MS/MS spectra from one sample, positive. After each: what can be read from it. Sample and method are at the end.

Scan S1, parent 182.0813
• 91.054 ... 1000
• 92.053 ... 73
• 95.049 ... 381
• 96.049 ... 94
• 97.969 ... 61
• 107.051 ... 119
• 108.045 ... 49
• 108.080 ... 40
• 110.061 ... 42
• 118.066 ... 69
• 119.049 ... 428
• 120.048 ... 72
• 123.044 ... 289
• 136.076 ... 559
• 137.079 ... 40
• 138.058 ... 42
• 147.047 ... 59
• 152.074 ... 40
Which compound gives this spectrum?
Tentative: Tyrosine (C9H11NO3, [M+H]+), NC(Cc1ccc(O)cc1)C(=O)O, or a close isomer. Belongs to Organic acids and derivatives / Carboxylic acids and derivatives. Elutes at 0.4 min.
Peak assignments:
m/z 91.054 C7H7+ (C2H5NO3 lost)
m/z 95.049 C6H7O+ (C3H5NO2 lost)
m/z 119.049 C8H7O+ (CH5NO2 lost)
m/z 123.044 C7H7O2+ (C2H5NO lost)
m/z 136.076 C8H10NO+ (CH2O2 lost)

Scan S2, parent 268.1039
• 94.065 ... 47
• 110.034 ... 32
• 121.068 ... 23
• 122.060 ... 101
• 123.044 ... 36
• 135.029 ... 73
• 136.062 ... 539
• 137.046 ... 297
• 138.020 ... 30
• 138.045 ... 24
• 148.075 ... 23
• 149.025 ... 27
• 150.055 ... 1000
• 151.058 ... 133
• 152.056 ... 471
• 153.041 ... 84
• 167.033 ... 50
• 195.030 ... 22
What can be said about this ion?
Ion C10H14N5O4+, likely [M+H]+ of C10H13N5O4; structure open. Likely class: Purine nucleosides. Confidence 0.96. Elutes at 0.4 min.
Peak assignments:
m/z 94.065 C6H8N+
m/z 122.060 C7H8NO+
m/z 136.062 C5H6N5+
m/z 137.046 C5H5N4O+
m/z 150.055 C8H8NO2+
m/z 152.056 C5H6N5O+
m/z 153.041 C5H5N4O2+
Candidates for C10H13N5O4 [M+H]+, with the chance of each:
2'-Deoxyguanosine, N=c1nc(O)c2ncn(C3CC(O)C(CO)O3)c2[nH]1 (0.30)
Nc1nc(=O)c2ncn(C3OC(CO)CC3O)c2[nH]1 (0.06)
other (0.64)

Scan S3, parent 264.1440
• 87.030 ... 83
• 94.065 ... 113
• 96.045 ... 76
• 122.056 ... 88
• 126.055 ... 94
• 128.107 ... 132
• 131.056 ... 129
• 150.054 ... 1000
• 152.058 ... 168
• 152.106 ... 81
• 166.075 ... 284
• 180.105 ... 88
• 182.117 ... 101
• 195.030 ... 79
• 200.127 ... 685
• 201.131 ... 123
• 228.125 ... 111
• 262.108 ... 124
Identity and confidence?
Ion C11H22NO6+, likely [M+H]+ of C11H21NO6; structure open. Likely class: Carboxylic acids and derivatives. Confidence 0.92. Elutes at 0.4 min.
Peak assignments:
m/z 94.065 C6H8N+
m/z 96.045 C5H6NO+
m/z 126.055 C6H8NO2+
m/z 128.107 C7H14NO+
m/z 150.054 C8H8NO2+
m/z 152.106 C9H14NO+
m/z 182.117 C10H16NO2+ (CH6O4 lost)
m/z 200.127 C10H18NO3+ (CH2O2 + H2O lost)
Candidates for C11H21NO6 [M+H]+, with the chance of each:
CC(C)CC(NCC(=O)C(O)C(O)CO)C(=O)O (0.12)
CC(C)CC(NCC1(O)OCC(O)C1O)C(=O)O (in silico) (0.11)
other (0.77)

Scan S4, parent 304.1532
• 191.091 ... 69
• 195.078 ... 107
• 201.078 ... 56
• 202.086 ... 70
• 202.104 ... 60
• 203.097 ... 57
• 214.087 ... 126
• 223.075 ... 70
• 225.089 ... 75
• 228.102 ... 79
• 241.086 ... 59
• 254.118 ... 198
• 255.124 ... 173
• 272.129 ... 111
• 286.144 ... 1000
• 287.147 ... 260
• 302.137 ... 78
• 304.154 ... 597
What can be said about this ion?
Best ion formula, uncertain: C17H22NO4+. Confidence 0.77. Elutes at 0.5 min.
Peak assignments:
m/z 202.086 C12H12NO2+
m/z 214.087 C13H12NO2+ (C4H10O2 lost)
m/z 223.075 C15H11O2+ (C2H11NO2 lost)
m/z 228.102 C14H14NO2+ (C3H8O2 lost)
m/z 241.086 C15H13O3+ (C2H9NO lost)
m/z 254.118 C16H16NO2+ (CH6O2 lost)
m/z 255.124 C16H17NO2+•
m/z 272.129 C16H18NO3+ (CH4O lost)
m/z 286.144 C17H20NO3+ (H2O lost)
m/z 304.154 C17H22NO4+ precursor
Candidates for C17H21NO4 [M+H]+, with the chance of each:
Hydromorphinol, CN1CCC23c4c5ccc(O)c4OC2C(O)CCC3(O)C1C5 (0.25)
other (0.75)

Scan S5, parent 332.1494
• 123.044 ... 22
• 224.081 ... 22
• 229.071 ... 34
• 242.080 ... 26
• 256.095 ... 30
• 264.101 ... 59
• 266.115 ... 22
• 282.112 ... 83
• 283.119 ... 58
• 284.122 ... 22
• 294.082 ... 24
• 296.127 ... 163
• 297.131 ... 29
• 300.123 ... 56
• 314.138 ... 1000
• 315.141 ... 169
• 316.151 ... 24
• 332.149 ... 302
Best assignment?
Ion C18H22NO5+, likely [M+H]+ of C18H21NO5; structure open. Confidence 0.97. Elutes at 2.5 min.
Peak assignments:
m/z 264.101 C17H14NO2+ (CH8O3 lost)
m/z 282.112 C17H16NO3+ (CH6O2 lost)
m/z 296.127 C18H18NO3+ (2 H2O lost)
m/z 300.123 C17H18NO4+ (CH4O lost)
m/z 314.138 C18H20NO4+ (H2O lost)
m/z 332.149 C18H22NO5+ precursor
Candidates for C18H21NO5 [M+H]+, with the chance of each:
Tazettine, COC1C=CC23c4cc5c(cc4COC2(O)CN(C)C3C1)OCO5 (0.18)
COC1=CC23CCCN2CC(O)c2cc4c(cc2C3C1O)OCO4 (0.07)
Pretazettine, COC1C=CC23c4cc5c(cc4C(O)OC2CN(C)C3C1)OCO5 (0.05)
COC1=CC23CCCN2CCc2cc4c(cc2C3(O)C1O)OCO4 (0.05)
other (0.65)

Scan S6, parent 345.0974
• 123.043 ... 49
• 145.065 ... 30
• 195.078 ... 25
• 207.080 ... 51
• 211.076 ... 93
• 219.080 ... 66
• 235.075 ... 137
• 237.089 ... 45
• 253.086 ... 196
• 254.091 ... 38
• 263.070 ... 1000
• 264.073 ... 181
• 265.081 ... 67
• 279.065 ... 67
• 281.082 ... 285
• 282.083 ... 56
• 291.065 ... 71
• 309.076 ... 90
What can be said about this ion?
Ion C18H17O7+, likely [M+H]+ of C18H16O7; structure open. Confidence 0.99. Elutes at 3.0 min.
Peak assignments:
m/z 123.043 C7H7O2+
m/z 207.080 C15H11O+
m/z 211.076 C14H11O2+
m/z 219.080 C16H11O+
m/z 235.075 C16H11O2+
m/z 237.089 C16H13O2+
m/z 253.086 C16H13O3+ (C2H4O4 lost)
m/z 263.070 C17H11O3+ (CH6O4 lost)
m/z 279.065 C17H11O4+ (CH6O3 lost)
m/z 281.082 C17H13O4+ (CH2O2 + H2O lost)
m/z 291.065 C18H11O4+ (3 H2O lost)
m/z 309.076 C18H13O5+ (2 H2O lost)

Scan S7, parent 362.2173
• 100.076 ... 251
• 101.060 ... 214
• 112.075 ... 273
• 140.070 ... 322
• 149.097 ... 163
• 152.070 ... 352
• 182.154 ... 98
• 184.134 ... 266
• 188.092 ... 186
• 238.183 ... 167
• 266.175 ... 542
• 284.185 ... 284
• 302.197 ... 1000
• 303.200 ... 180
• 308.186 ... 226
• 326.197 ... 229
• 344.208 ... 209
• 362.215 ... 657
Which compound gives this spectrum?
Ion C17H32NO7+, likely [M+H]+ of C17H31NO7; structure open. Confidence 0.98. Elutes at 3.0 min.
Peak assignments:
m/z 100.076 C5H10NO+
m/z 101.060 C5H9O2+
m/z 112.075 C6H10NO+
m/z 140.070 C7H10NO2+
m/z 149.097 C10H13O+
m/z 152.070 C8H10NO2+
m/z 182.154 C11H20NO+
m/z 184.134 C10H18NO2+
m/z 188.092 C8H14NO4+
m/z 266.175 C15H24NO3+ (C2H8O4 lost)
m/z 284.185 C15H26NO4+ (C2H6O3 lost)
m/z 302.197 C15H28NO5+ (C2H4O2 lost)
m/z 308.186 C17H26NO4+ (3 H2O lost)
m/z 326.197 C17H28NO5+ (2 H2O lost)
m/z 344.208 C17H30NO6+ (H2O lost)
m/z 362.215 C17H32NO7+ precursor

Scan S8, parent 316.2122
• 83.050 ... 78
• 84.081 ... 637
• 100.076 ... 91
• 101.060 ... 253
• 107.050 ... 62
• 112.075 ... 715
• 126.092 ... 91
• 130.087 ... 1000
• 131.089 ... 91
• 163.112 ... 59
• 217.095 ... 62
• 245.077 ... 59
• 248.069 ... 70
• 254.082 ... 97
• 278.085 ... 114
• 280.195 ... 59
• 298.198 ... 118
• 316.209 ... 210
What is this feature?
Best ion formula, uncertain: C16H30NO5+. Confidence 0.82. Elutes at 3.2 min.
Peak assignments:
m/z 83.050 C5H7O+
m/z 84.081 C5H10N+
m/z 100.076 C5H10NO+
m/z 101.060 C5H9O2+
m/z 107.050 C7H7O+
m/z 112.075 C6H10NO+
m/z 130.087 C6H12NO2+
m/z 163.112 C11H15O+
m/z 316.209 C16H30NO5+ precursor

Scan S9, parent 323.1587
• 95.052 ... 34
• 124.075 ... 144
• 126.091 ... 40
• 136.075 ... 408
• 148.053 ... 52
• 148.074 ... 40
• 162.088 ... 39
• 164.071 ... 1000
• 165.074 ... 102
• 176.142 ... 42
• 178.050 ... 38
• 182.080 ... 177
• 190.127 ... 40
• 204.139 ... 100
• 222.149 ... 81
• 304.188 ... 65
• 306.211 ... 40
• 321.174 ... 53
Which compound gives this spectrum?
The ion is C16H23N2O5+. Confidence 0.98. Elutes at 3.3 min.
Peak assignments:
m/z 124.075 C7H10NO+
m/z 126.091 C7H12NO+
m/z 136.075 C8H10NO+
m/z 164.071 C9H10NO2+
m/z 176.142 C12H18N+
m/z 182.080 C9H12NO3+
m/z 204.139 C13H18NO+
m/z 222.149 C13H20NO2+

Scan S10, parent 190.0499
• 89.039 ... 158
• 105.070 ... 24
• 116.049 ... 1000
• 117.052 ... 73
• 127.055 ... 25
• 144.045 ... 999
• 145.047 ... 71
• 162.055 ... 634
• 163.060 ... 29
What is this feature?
Kynurenic acid, C10H7NO3, [M+H]+, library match (level 2). SMILES O=C(O)c1cc(=O)c2ccccc2[nH]1. (Organoheterocyclic compounds > Quinolines and derivatives). Elutes at 3.4 min.
Peak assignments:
m/z 89.039 C7H5+
m/z 116.049 C8H6N+ (C2H2O3 lost)
m/z 144.045 C9H6NO+ (CH2O2 lost)
m/z 162.055 C9H8NO2+ (CO lost)

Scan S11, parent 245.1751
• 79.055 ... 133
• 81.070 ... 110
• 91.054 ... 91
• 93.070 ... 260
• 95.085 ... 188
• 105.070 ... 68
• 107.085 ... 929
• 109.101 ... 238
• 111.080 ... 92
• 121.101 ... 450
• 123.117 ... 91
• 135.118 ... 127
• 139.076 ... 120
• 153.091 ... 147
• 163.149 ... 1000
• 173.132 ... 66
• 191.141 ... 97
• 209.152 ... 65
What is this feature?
Ion C13H25O4+, likely [M+H]+ of C13H24O4; structure open. Likely class: Prenol lipids. Confidence 0.94. Elutes at 3.4 min.
Peak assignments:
m/z 79.055 C6H7+
m/z 81.070 C6H9+
m/z 91.054 C7H7+
m/z 93.070 C7H9+
m/z 95.085 C7H11+
m/z 105.070 C8H9+
m/z 107.085 C8H11+
m/z 109.101 C8H13+
m/z 111.080 C7H11O+
m/z 121.101 C9H13+
m/z 123.117 C9H15+
m/z 135.118 C10H15+
m/z 163.149 C12H19+ (CH6O4 lost)
m/z 173.132 C13H17+ (H8O4 lost)
m/z 209.152 C13H21O2+ (2 H2O lost)

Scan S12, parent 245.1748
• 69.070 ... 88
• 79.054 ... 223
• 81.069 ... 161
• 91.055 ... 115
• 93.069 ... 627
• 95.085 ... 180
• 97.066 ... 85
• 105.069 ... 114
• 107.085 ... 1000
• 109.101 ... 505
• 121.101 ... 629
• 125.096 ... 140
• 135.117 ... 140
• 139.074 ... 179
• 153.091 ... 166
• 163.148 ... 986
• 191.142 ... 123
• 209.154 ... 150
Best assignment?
Ion C13H25O4+, likely [M+H]+ of C13H24O4; structure open. Confidence 0.93. Elutes at 3.4 min.
Peak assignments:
m/z 69.070 C5H9+
m/z 79.054 C6H7+
m/z 81.069 C6H9+
m/z 91.055 C7H7+
m/z 93.069 C7H9+
m/z 95.085 C7H11+
m/z 97.066 C6H9O+
m/z 105.069 C8H9+
m/z 107.085 C8H11+
m/z 109.101 C8H13+
m/z 121.101 C9H13+
m/z 125.096 C8H13O+
m/z 135.117 C10H15+
m/z 163.148 C12H19+ (CH6O4 lost)
m/z 191.142 C13H19O+ (3 H2O lost)
m/z 209.154 C13H21O2+ (2 H2O lost)

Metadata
Organism or sample type: Ceratotherium simum simum
Instrument: maXis
Preparation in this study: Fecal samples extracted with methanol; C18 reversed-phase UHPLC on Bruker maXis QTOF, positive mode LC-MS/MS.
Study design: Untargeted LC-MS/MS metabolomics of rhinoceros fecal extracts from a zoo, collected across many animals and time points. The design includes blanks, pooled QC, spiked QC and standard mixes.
Extract: methanol
Material: feces
Method: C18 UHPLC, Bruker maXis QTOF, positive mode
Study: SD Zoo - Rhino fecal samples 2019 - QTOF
Keywords: rhino, transition, fecal metabolome
